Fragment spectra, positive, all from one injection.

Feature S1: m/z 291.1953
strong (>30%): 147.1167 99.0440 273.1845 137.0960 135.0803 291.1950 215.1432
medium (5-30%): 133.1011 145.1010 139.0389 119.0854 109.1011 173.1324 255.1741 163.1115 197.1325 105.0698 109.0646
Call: Ion formula C18H27O3+; adduct and structure open. Elutes at 240 s.
Annotated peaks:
- 99.0440 = C5H7O2+ (C13H20O lost)
- 105.0698 = C8H9+ (C10H18O3 lost)
- 109.0646 = C7H9O+ (C11H18O2 lost)
- 109.1011 = C8H13+ (C10H14O3 lost)
- 119.0854 = C9H11+ (C9H16O3 lost)
- 133.1011 = C10H13+ (C8H14O3 lost)
- 135.0803 = C9H11O+ (C9H16O2 lost)
- 137.0960 = C9H13O+ (C9H14O2 lost)
- 139.0389 = C7H7O3+ (C11H20 lost)
- 145.1010 = C11H13+ (C7H14O3 lost)
- 147.1167 = C11H15+ (C7H12O3 lost)
- 163.1115 = C11H15O+ (C7H12O2 lost)
- 173.1324 = C13H17+ (C5H10O3 lost)
- 197.1325 = C15H17+ (C3H10O3 lost)
- 215.1432 = C15H19O+ (C3H8O2 lost)
- 255.1741 = C18H23O+ (2 H2O lost)
- 273.1845 = C18H25O2+ (H2O lost)
- 291.1950 = precursor

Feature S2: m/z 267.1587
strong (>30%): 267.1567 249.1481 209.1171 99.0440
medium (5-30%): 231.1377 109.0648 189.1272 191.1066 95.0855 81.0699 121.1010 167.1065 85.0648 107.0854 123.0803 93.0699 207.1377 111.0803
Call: Unknown. Elutes at 240 s.

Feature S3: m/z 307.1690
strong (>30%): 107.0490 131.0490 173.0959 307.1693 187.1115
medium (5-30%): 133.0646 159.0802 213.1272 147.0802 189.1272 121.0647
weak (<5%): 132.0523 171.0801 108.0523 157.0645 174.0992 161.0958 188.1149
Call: Ion formula C21H23O2+; adduct and structure open. Elutes at 242 s.
Annotated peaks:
- 107.0490 = C7H7O+
- 121.0647 = C8H9O+ (C13H14O lost)
- 131.0490 = C9H7O+ (C12H16O lost)
- 133.0646 = C9H9O+ (C12H14O lost)
- 147.0802 = C10H11O+ (C11H12O lost)
- 159.0802 = C11H11O+ (C10H12O lost)
- 173.0959 = C12H13O+ (C9H10O lost)
- 187.1115 = C13H15O+ (C8H8O lost)
- 189.1272 = C13H17O+ (C8H6O lost)
- 213.1272 = C15H17O+ (C6H6O lost)
- 307.1693 = precursor

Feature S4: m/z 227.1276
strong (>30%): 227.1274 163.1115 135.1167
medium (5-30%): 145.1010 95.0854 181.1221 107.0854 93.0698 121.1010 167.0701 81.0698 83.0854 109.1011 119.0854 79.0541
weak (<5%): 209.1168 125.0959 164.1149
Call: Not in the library, but it fragments like Dodecanedioic acid (O=C(O)CCCCCCCCCCC(=O)O) offset by -4.0313 = -H4. Formula C12H18O4, [M+H]+. The scaffold is a hypothesis. Elutes at 246 s.
Annotated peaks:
- 79.0541 = C6H7+ (C6H12O4 lost)
- 81.0698 = C6H9+ (C6H10O4 lost)
- 83.0854 = C6H11+ (C6H8O4 lost)
- 93.0698 = C7H9+ (C5H10O4 lost)
- 95.0854 = C7H11+ (C5H8O4 lost)
- 107.0854 = C8H11+ (C4H8O4 lost)
- 109.1011 = C8H13+ (C4H6O4 lost)
- 119.0854 = C9H11+ (C3H8O4 lost)
- 121.1010 = C9H13+ (C3H6O4 lost)
- 125.0959 = C8H13O+ (C4H6O3 lost)
- 135.1167 = C10H15+ (C2H4O4 lost)
- 145.1010 = C11H13+ (CH6O4 lost)
- 163.1115 = C11H15O+ (CH2O2 + H2O lost)
- 181.1221 = C11H17O2+ (CH2O2 lost)
- 209.1168 = C12H17O3+ (H2O lost)
- 227.1274 = precursor

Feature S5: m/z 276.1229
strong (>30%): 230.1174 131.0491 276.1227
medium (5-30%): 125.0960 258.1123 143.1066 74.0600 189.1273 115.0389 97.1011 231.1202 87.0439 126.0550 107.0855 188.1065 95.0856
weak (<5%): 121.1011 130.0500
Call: C15H18NO4+; most likely C15H17NO4 as [M+H]+. No structure assigned. Elutes at 249 s.
Annotated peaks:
- 74.0600 = C3H8NO+
- 87.0439 = C4H7O2+ (C11H11NO2 lost)
- 95.0856 = C7H11+ (C8H7NO4 lost)
- 97.1011 = C7H13+ (C8H5NO4 lost)
- 107.0855 = C8H11+ (C7H7NO4 lost)
- 115.0389 = C5H7O3+ (C10H11NO lost)
- 121.1011 = C9H13+ (C6H5NO4 lost)
- 125.0960 = C8H13O+ (C7H5NO3 lost)
- 126.0550 = C6H8NO2+ (C9H10O2 lost)
- 130.0500 = C5H8NO3+ (C10H10O lost)
- 131.0491 = C9H7O+ (C6H11NO3 lost)
- 188.1065 = C12H14NO+ (C3H4O3 lost)
- 189.1273 = C13H17O+ (C2HNO3 lost)
- 230.1174 = C14H16NO2+ (CH2O2 lost)
- 258.1123 = C15H16NO3+ (H2O lost)
- 276.1227 = precursor

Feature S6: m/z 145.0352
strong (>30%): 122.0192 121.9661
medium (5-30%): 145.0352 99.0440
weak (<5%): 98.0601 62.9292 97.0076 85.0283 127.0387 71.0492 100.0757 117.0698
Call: Not annotated. Elutes at 249 s.

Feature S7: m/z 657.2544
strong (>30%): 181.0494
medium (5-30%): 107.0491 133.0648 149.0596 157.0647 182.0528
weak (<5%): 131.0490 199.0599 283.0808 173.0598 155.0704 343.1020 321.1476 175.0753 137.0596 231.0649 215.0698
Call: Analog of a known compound (O=C(CCc1ccc(O)cc1)CC(CCc1ccc(O)cc1)OC1OC(COC(=O)C=Cc2ccc(O)cc2)C(O)C(O)C1O); mass difference +34.0055, +H2O2. So [M+H]+ of C34H40O13. Reads as two hydroxyls across a double bond. Treat the relationship as a lead only. Elutes at 250 s.
Annotated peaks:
- 107.0491 = C7H7O+
- 131.0490 = C9H7O+
- 133.0648 = C9H9O+
- 149.0596 = C9H9O2+
- 157.0647 = C11H9O+
- 173.0598 = C11H9O2+
- 175.0753 = C11H11O2+
- 181.0494 = C9H9O4+
- 199.0599 = C9H11O5+
- 283.0808 = C13H15O7+

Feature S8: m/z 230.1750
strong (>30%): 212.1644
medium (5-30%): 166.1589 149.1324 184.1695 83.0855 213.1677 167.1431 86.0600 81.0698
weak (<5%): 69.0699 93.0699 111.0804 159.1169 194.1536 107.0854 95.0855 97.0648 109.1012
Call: C12H24NO3+; most likely C12H23NO3 as [M+H]+. No structure assigned. Elutes at 251 s.
Candidates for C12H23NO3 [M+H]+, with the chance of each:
- 12-amino-12-oxododecanoic acid, NC(=O)CCCCCCCCCCC(=O)O (in silico), p=0.21
- other, p=0.79
Annotated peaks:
- 69.0699 = C5H9+ (C7H15NO3 lost)
- 81.0698 = C6H9+ (C6H15NO3 lost)
- 83.0855 = C6H11+ (C6H13NO3 lost)
- 86.0600 = C4H8NO+ (C8H16O2 lost)
- 93.0699 = C7H9+ (C5H15NO3 lost)
- 111.0804 = C7H11O+ (C5H13NO2 lost)
- 149.1324 = C11H17+ (CH7NO3 lost)
- 166.1589 = C11H20N+ (CH2O2 + H2O lost)
- 167.1431 = C11H19O+ (CH5NO2 lost)
- 184.1695 = C11H22NO+ (CH2O2 lost)
- 212.1644 = C12H22NO2+ (H2O lost)

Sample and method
Source given for the study: built environment
Instrument: Q Exactive
Method: C18 positive ESI Q Exactive Plus
Material: cloth surface swab
Setting: research building
Surface location: 2nd floor west lounge
Extract: 50% ethanol
Title: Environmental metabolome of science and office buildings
